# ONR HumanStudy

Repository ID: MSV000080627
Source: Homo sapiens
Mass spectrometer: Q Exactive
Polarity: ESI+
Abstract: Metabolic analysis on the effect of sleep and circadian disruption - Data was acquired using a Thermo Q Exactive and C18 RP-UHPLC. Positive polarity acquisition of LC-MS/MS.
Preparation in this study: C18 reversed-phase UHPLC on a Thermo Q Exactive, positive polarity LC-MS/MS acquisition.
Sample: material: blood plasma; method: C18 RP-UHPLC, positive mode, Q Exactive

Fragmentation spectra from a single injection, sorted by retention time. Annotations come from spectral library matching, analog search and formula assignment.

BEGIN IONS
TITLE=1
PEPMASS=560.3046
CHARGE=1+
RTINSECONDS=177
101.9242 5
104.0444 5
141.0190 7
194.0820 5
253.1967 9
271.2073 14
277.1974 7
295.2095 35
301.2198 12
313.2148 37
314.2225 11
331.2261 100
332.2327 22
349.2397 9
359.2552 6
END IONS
C27H46NO11+; most likely C27H42O11 as [M+NH4]+. No structure assigned. Class: Steroids and steroid derivatives. (p = 0.93).
Peak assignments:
141.0190 = C6H5O4+
194.0820 = C10H12NO3+
253.1967 = C19H25+
271.2073 = C19H27O+
295.2095 = C14H31O6+
314.2225 = C21H30O2+•
331.2261 = C21H31O3+
332.2327 = C21H32O3+•
Structure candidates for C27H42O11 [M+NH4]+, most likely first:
Cortolone-3-glucuronide, CC12CC(OC3OC(C(=O)O)C(O)C(O)C3O)CCC1CCC1C2C(=O)CC2(C)C1CCC2(O)C(O)CO (44%)
CC12CCC(OC3OC(C(=O)O)C(O)C(O)C3O)CC1CCC1C2C(=O)CC2(C)C1CCC2(O)C(O)CO (18%)
something else (38%)

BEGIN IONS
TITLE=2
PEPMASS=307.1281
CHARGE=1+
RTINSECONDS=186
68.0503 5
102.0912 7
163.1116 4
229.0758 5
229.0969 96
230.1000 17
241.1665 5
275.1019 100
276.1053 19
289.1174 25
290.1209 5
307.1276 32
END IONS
C15H19N2O5+; most likely C15H18N2O5 as [M+H]+. No structure assigned. (p = 0.91).
Peak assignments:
68.0503 = C4H6N+
102.0912 = C5H12NO+
163.1116 = C11H15O+ (C4H4N2O4 lost)
229.0969 = C13H13N2O2+ (C2H6O3 lost)
275.1019 = C14H15N2O4+ (CH4O lost)
289.1174 = C15H17N2O4+ (H2O lost)
307.1276 = C15H19N2O5+ (precursor)

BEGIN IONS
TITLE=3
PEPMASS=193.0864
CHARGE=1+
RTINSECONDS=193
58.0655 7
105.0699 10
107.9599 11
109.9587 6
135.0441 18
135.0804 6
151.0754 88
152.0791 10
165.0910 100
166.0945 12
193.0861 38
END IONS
Composition C11H13O3+; not identified further. (p = 1.00).
Peak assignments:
105.0699 = C8H9+ (C3H4O3 lost)
135.0441 = C8H7O2+ (C3H6O lost)
135.0804 = C9H11O+ (C2H2O2 lost)
151.0754 = C9H11O2+ (C2H2O lost)
165.0910 = C10H13O2+ (CO lost)
193.0861 = C11H13O3+ (precursor)

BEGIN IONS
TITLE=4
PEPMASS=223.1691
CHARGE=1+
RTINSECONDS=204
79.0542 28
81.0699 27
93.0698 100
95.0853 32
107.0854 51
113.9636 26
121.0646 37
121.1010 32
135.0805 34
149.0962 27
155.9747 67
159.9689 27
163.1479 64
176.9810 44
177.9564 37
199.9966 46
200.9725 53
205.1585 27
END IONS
Composition C14H23O2+; not identified further. (p = 0.97).
Peak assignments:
79.0542 = C6H7+ (C8H16O2 lost)
81.0699 = C6H9+ (C8H14O2 lost)
93.0698 = C7H9+ (C7H14O2 lost)
95.0853 = C7H11+ (C7H12O2 lost)
107.0854 = C8H11+ (C6H12O2 lost)
121.0646 = C8H9O+ (C6H14O lost)
121.1010 = C9H13+ (C5H10O2 lost)
135.0805 = C9H11O+ (C5H12O lost)
149.0962 = C10H13O+ (C4H10O lost)
163.1479 = C12H19+ (C2H4O2 lost)
205.1585 = C14H21O+ (H2O lost)

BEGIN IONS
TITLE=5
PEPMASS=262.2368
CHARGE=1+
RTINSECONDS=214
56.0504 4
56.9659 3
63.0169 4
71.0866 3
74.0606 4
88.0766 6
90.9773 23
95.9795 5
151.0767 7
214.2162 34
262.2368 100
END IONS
Composition C14H32NO3+; not identified further. (p = 0.94).
Peak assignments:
56.0504 = C3H6N+
71.0866 = C5H11+ (C9H21NO3 lost)
74.0606 = C3H8NO+ (C11H24O2 lost)
88.0766 = C4H10NO+ (C10H22O2 lost)
214.2162 = C13H28NO+ (CH4O2 lost)
262.2368 = C14H32NO3+ (precursor)
Structure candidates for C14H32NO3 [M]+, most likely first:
CCCCCCCCCC[N+](O)(CCO)CCO (in silico) (15%)
something else (85%)

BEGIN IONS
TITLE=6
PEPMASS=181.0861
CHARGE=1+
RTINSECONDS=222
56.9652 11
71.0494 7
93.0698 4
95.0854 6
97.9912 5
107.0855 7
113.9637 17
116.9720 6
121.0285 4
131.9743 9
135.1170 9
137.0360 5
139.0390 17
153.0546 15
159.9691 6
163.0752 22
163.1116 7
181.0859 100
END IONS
Composition C10H13O3+; not identified further. (p = 1.00).
Peak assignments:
71.0494 = C4H7O+ (C6H6O2 lost)
93.0698 = C7H9+ (C3H4O3 lost)
95.0854 = C7H11+ (C3H2O3 lost)
107.0855 = C8H11+ (C2H2O3 lost)
121.0285 = C7H5O2+ (C3H8O lost)
139.0390 = C7H7O3+ (C3H6 lost)
153.0546 = C8H9O3+ (C2H4 lost)
163.0752 = C10H11O2+ (H2O lost)
181.0859 = C10H13O3+ (precursor)
Structure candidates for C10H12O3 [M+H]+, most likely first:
1-(2,4-Dihydroxyphenyl)-1-butanone, CCCC(=O)c1ccc(O)cc1O (17%)
4-hydroxy-6-pent-4-enylpyran-2-one, C=CCCCc1cc(O)cc(=O)o1 (4%)
something else (79%)

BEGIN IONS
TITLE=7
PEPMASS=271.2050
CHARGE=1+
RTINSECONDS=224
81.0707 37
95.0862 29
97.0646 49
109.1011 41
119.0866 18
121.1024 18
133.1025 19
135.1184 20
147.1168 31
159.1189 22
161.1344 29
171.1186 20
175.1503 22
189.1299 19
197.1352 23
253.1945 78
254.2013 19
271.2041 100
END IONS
Composition C19H27O+; not identified further. (p = 1.00).
Peak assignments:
81.0707 = C6H9+ (C13H18O lost)
95.0862 = C7H11+ (C12H16O lost)
97.0646 = C6H9O+ (C13H18 lost)
109.1011 = C8H13+ (C11H14O lost)
119.0866 = C9H11+ (C10H16O lost)
147.1168 = C11H15+ (C8H12O lost)
253.1945 = C19H25+ (H2O lost)
254.2013 = C19H26+•
271.2041 = C19H27O+ (precursor)

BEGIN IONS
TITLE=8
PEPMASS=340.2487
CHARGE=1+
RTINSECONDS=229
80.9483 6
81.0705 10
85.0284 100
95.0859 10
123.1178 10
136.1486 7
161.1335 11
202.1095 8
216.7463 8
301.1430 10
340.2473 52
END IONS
Composition C19H34NO4+; not identified further. (p = 1.00).
Peak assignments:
81.0705 = C6H9+
85.0284 = C4H5O2+
95.0859 = C7H11+
123.1178 = C9H15+
161.1335 = C12H17+ (C7H17NO4 lost)
340.2473 = C19H34NO4+ (precursor)

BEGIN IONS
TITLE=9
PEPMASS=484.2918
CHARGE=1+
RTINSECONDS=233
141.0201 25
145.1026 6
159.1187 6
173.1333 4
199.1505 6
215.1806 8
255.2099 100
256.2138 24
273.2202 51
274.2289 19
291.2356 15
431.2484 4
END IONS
Composition C25H42NO8+; not identified further. Class: Steroids and steroid derivatives. (p = 1.00).
Peak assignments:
173.1333 = C13H17+
215.1806 = C16H23+
255.2099 = C19H27+
273.2202 = C19H29O+
274.2289 = C19H30O+•

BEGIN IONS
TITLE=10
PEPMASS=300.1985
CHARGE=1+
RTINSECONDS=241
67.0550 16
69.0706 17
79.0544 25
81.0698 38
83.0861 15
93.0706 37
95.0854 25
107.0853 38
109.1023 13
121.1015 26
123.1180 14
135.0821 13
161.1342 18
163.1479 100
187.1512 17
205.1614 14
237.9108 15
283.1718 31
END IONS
Composition C16H30NO2S+; not identified further. (p = 0.93).
Peak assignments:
67.0550 = C5H7+
69.0706 = C5H9+
79.0544 = C6H7+
81.0698 = C6H9+
83.0861 = C6H11+
93.0706 = C7H9+
95.0854 = C7H11+
107.0853 = C8H11+ (C8H19NO2S lost)
109.1023 = C8H13+ (C8H17NO2S lost)
121.1015 = C9H13+ (C7H17NO2S lost)
163.1479 = C12H19+ (C4H11NO2S lost)
187.1512 = C11H23S+ (C5H7NO2 lost)
205.1614 = C11H25OS+ (C5H5NO lost)
283.1718 = C16H27O2S+ (NH3 lost)

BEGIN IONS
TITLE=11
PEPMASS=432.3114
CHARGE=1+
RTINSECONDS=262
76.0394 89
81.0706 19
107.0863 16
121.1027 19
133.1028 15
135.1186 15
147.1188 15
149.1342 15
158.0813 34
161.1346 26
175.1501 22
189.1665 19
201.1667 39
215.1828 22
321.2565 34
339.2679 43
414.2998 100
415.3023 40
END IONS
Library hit: Glycoursodeoxycholic acid; C26H43NO5; [M+H-H2O]+; C(=O)(O)CNC(=O)CCC(C)C1CCC2C3C(O)CC4CC(O)CCC4(C)C3CCC12C.
Peak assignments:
76.0394 = C2H6NO2+
81.0706 = C6H9+
107.0863 = C8H11+
158.0813 = C7H12NO3+ from *C(C)CCC(=O)NCC(=O)O
339.2679 = C24H35O+ (C2H7NO3 lost)
414.2998 = C26H40NO3+ (H2O lost)

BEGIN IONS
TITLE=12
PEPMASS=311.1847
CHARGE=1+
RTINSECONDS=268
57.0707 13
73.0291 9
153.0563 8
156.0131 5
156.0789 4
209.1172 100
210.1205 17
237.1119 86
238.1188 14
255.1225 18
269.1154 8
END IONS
C17H27O5+; most likely C17H26O5 as [M+H]+. No structure assigned. (p = 0.80).
Peak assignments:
57.0707 = C4H9+
73.0291 = C3H5O2+
209.1172 = C12H17O3+ (C5H10O2 lost)
237.1119 = C13H17O4+ (C4H10O lost)
238.1188 = C13H18O4+•
255.1225 = C13H19O5+ (C4H8 lost)

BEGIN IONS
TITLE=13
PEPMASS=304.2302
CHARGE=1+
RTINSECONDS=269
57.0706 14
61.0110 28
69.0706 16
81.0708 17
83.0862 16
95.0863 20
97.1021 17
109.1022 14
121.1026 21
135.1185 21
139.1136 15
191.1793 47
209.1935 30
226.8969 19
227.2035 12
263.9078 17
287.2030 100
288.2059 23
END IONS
Composition C16H34NO2S+; not identified further. (p = 0.92).
Peak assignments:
57.0706 = C4H9+
61.0110 = C2H5S+
69.0706 = C5H9+
81.0708 = C6H9+
83.0862 = C6H11+
95.0863 = C7H11+
97.1021 = C7H13+
109.1022 = C8H13+ (C8H21NO2S lost)
191.1793 = C14H23+ (C2H11NO2S lost)
287.2030 = C16H31O2S+ (NH3 lost)

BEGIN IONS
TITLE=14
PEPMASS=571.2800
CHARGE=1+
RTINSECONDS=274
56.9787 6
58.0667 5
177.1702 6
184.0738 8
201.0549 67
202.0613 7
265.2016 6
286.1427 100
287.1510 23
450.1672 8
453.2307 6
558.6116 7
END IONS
Composition C34H39N2O6+; not identified further. (p = 1.00).
Peak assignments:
201.0549 = C12H9O3+
286.1427 = C17H20NO3+
287.1510 = C17H21NO3+•
453.2307 = C33H29N2+ (CH10O6 lost)

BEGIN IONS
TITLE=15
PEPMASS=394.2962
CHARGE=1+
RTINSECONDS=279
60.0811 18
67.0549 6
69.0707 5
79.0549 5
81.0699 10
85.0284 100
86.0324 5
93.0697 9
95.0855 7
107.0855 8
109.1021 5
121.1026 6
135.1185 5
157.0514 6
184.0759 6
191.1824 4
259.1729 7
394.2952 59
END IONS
Composition C23H40NO4+; not identified further. Class: Fatty Acyls. (p = 1.00).
Peak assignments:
60.0811 = C3H10N+
67.0549 = C5H7+
69.0707 = C5H9+
79.0549 = C6H7+
81.0699 = C6H9+
85.0284 = C4H5O2+
93.0697 = C7H9+
95.0855 = C7H11+
107.0855 = C8H11+
109.1021 = C8H13+
184.0759 = C12H10NO+
394.2952 = C23H40NO4+ (precursor)

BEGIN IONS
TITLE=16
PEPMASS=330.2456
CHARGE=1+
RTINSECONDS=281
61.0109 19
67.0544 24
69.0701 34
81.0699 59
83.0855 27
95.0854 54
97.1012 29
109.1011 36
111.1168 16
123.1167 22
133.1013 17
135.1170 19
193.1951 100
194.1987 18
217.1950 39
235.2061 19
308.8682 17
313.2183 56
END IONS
C18H36NO2S+ fits the precursor and fragments; [M+H]+ of C18H35NO2S. Structure not assigned.
Peak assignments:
61.0109 = C2H5S+
67.0544 = C5H7+
69.0701 = C5H9+
81.0699 = C6H9+
83.0855 = C6H11+
95.0854 = C7H11+
97.1012 = C7H13+
109.1011 = C8H13+
111.1168 = C8H15+
123.1167 = C9H15+
133.1013 = C10H13+ (C8H23NO2S lost)
135.1170 = C10H15+ (C8H21NO2S lost)
193.1951 = C14H25+ (C4H11NO2S lost)
217.1950 = C16H25+ (C2H11NO2S lost)
235.2061 = C16H27O+ (C2H9NOS lost)
313.2183 = C18H33O2S+ (NH3 lost)

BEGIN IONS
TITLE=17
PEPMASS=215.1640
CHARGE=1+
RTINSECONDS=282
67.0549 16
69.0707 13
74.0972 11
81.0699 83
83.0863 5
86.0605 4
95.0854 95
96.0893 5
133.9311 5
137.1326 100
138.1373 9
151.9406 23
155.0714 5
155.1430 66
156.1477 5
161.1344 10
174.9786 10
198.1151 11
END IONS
C12H23O3+; most likely C12H22O3 as [M+H]+. No structure assigned. (p = 0.94).
Peak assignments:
67.0549 = C5H7+ (C7H16O3 lost)
69.0707 = C5H9+ (C7H14O3 lost)
81.0699 = C6H9+ (C6H14O3 lost)
83.0863 = C6H11+ (C6H12O3 lost)
95.0854 = C7H11+ (C5H12O3 lost)
137.1326 = C10H17+ (C2H6O3 lost)
155.1430 = C10H19O+ (C2H4O2 lost)
Structure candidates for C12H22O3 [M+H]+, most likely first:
CCCCCCC1CC(OC(C)=O)CO1 (40%)
9-oxodecyl acetate, CC(=O)CCCCCCCCOC(C)=O (4%)
something else (56%)

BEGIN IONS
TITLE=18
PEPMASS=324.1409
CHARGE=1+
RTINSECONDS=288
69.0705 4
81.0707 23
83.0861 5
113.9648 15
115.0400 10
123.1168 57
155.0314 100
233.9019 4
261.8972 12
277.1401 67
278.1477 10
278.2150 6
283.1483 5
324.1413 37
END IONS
C14H23NNaO6+; most likely C14H23NO6 as [M+Na]+. No structure assigned. (p = 0.93).
Peak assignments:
69.0705 = C5H9+
81.0707 = C6H9+
83.0861 = C6H11+
115.0400 = C5H7O3+
123.1168 = C9H15+
155.0314 = C5H8NaO4+ (C9H15NO2 lost)
324.1413 = C14H23NNaO6+ (precursor)

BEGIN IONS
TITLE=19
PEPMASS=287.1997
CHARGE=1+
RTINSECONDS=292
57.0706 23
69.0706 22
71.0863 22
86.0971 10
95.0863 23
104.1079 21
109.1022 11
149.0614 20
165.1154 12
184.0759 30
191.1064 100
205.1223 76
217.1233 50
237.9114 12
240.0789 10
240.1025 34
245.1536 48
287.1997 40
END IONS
Composition C19H27O2+; not identified further. (p = 0.92).
Peak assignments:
57.0706 = C4H9+
69.0706 = C5H9+
71.0863 = C5H11+
95.0863 = C7H11+ (C12H16O2 lost)
109.1022 = C8H13+ (C11H14O2 lost)
191.1064 = C12H15O2+ (C7H12 lost)
205.1223 = C13H17O2+ (C6H10 lost)
217.1233 = C14H17O2+ (C5H10 lost)
245.1536 = C16H21O2+ (C3H6 lost)
287.1997 = C19H27O2+ (precursor)
Structure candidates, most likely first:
C=C(C)C1CCC2CC1c1c(O)cc(CCCC)cc1O2 as [M+H]+ (20%)
C=C(C)C1CCC2(C)CC1c1c(O)cc(CCC)cc1O2 as [M+H]+ (10%)
Cannabiglendol, CCCc1cc(O)c2c(c1)OC1(C)CCC(C(C)(C)O)C2C1 as [M+H-H2O]+ (8%)
something else (62%)

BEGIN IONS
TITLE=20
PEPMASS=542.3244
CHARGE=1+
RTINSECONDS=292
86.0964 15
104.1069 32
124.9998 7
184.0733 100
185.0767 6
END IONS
LPC 20:5, C28H48NO7P, [M+H]+; lysophosphatidylcholine by its class-specific fragments.
Peak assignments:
86.0964 = C5H12N+
104.1069 = C5H14NO+
124.9998 = C2H6O4P+
184.0733 = C5H15NO4P+

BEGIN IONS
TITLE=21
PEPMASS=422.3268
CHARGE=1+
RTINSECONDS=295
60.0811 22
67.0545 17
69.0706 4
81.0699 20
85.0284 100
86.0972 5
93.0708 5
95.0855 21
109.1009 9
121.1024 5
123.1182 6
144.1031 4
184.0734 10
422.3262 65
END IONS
Composition C25H44NO4+; not identified further. Class: Fatty Acyls. (p = 1.00).
Peak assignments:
60.0811 = C3H10N+
67.0545 = C5H7+
69.0706 = C5H9+
81.0699 = C6H9+
85.0284 = C4H5O2+
86.0972 = C5H12N+
93.0708 = C7H9+
95.0855 = C7H11+
109.1009 = C8H13+
422.3262 = C25H44NO4+ (precursor)

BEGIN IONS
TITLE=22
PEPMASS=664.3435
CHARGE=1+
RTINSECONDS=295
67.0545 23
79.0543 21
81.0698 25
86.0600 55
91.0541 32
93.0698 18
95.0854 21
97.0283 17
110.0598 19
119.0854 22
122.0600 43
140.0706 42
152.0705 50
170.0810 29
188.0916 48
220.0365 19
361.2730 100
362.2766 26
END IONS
C31H55NO12P+; most likely C31H54NO12P as [M+H]+. No structure assigned. (p = 0.93).
Peak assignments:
67.0545 = C5H7+
79.0543 = C6H7+
81.0698 = C6H9+
86.0600 = C4H8NO+
91.0541 = C7H7+
93.0698 = C7H9+
95.0854 = C7H11+
97.0283 = C5H5O2+
110.0598 = C6H8NO+
119.0854 = C9H11+
122.0600 = C7H8NO+
140.0706 = C7H10NO2+
152.0705 = C8H10NO2+
170.0810 = C8H12NO3+
188.0916 = C8H14NO4+
220.0365 = C7H11NO5P+
361.2730 = C23H37O3+
Structure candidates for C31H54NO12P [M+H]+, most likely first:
CCCCCC=CCC=CCC=CCC=CCCCC(=O)OC(CO)COP(=O)(O)OCCNCC1(O)OCC(O)C(O)C1O (in silico) (14%)
CCCCCC=CCC=CCC=CCC=CCCCC(=O)OCC(O)COP(=O)(O)OCCNCC1(O)OCC(O)C(O)C1O (in silico) (8%)
something else (78%)

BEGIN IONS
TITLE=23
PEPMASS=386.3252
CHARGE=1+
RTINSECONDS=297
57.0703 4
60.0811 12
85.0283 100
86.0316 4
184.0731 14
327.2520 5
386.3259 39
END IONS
CAR 15:0, C22H43NO4, [M+H]+; acylcarnitine by its class-specific fragments.
Peak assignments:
57.0703 = C4H9+
60.0811 = C3H10N+
85.0283 = C4H5O2+
327.2520 = C19H35O4+ (C3H9N lost)
386.3259 = C22H44NO4+ (precursor)

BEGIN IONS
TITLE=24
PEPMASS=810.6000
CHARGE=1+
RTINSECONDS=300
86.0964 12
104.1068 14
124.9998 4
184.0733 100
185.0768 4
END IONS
Level 3: PC 38:4 | C46H84NO8P | [M+H]+. Only the total of carbons and double bonds is known.
Peak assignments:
86.0964 = C5H12N+
104.1068 = C5H14NO+
124.9998 = C2H6O4P+
184.0733 = C5H15NO4P+

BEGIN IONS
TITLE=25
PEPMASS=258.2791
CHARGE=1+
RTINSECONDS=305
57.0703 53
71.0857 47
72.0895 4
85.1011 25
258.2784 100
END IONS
Composition C16H36NO+; not identified further. (p = 1.00).
Peak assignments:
57.0703 = C4H9+
71.0857 = C5H11+ (C11H25NO lost)
85.1011 = C6H13+ (C10H23NO lost)
258.2784 = C16H36NO+ (precursor)

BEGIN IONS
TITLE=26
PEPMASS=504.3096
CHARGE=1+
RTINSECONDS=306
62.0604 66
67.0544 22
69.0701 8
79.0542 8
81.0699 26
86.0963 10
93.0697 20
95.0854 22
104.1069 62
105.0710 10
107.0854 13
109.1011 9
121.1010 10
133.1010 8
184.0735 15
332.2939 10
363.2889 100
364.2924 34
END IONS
Composition C25H47NO7P+; not identified further. (p = 1.00).
Peak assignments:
62.0604 = C2H8NO+
67.0544 = C5H7+
69.0701 = C5H9+
79.0542 = C6H7+
81.0699 = C6H9+
86.0963 = C5H12N+
93.0697 = C7H9+
95.0854 = C7H11+
104.1069 = C5H14NO+
105.0710 = C8H9+
107.0854 = C8H11+
109.1011 = C8H13+
121.1010 = C9H13+
133.1010 = C10H13+
184.0735 = C5H15NO4P+
332.2939 = C22H38NO+ (C3H9O6P lost)
363.2889 = C23H39O3+ (C2H8NO4P lost)

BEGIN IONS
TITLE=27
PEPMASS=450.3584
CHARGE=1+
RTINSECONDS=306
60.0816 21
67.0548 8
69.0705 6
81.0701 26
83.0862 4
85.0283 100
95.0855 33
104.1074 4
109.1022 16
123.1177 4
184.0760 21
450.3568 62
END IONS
Composition C27H48NO4+; not identified further. (p = 1.00).
Peak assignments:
60.0816 = C3H10N+
67.0548 = C5H7+
69.0705 = C5H9+
81.0701 = C6H9+
83.0862 = C6H11+
85.0283 = C4H5O2+
95.0855 = C7H11+
104.1074 = C5H14NO+
109.1022 = C8H13+
123.1177 = C9H15+
184.0760 = C12H10NO+
450.3568 = C27H48NO4+ (precursor)

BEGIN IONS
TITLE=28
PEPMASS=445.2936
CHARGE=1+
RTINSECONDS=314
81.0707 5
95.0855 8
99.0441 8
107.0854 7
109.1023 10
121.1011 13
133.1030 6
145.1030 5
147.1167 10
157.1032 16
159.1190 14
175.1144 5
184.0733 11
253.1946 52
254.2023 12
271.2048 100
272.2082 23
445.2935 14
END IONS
C27H41O5+; most likely C27H40O5 as [M+H]+. No structure assigned. (p = 0.97).
Peak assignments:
81.0707 = C6H9+
95.0855 = C7H11+
99.0441 = C5H7O2+
107.0854 = C8H11+
121.1011 = C9H13+
147.1167 = C11H15+
184.0733 = C9H12O4+•
253.1946 = C19H25+ (C8H16O5 lost)
254.2023 = C19H26+•
271.2048 = C19H27O+ (C8H14O4 lost)
445.2935 = C27H41O5+ (precursor)

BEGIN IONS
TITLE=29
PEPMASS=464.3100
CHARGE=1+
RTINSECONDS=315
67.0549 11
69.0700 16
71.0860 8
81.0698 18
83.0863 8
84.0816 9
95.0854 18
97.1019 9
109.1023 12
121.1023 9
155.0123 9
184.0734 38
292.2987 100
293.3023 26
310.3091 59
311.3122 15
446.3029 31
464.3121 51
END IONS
[M+H]+ of LPE O-18:2, C23H46NO6P. (p = 0.94).
Peak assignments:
67.0549 = C5H7+
69.0700 = C5H9+
71.0860 = C5H11+
81.0698 = C6H9+
83.0863 = C6H11+
84.0816 = C5H10N+
95.0854 = C7H11+
97.1019 = C7H13+
184.0734 = C5H15NO4P+
292.2987 = C20H38N+ (C3H9O6P lost)
310.3091 = C20H40NO+ (C3H7O5P lost)
446.3029 = C23H45NO5P+ (H2O lost)
464.3121 = C23H47NO6P+ (precursor)
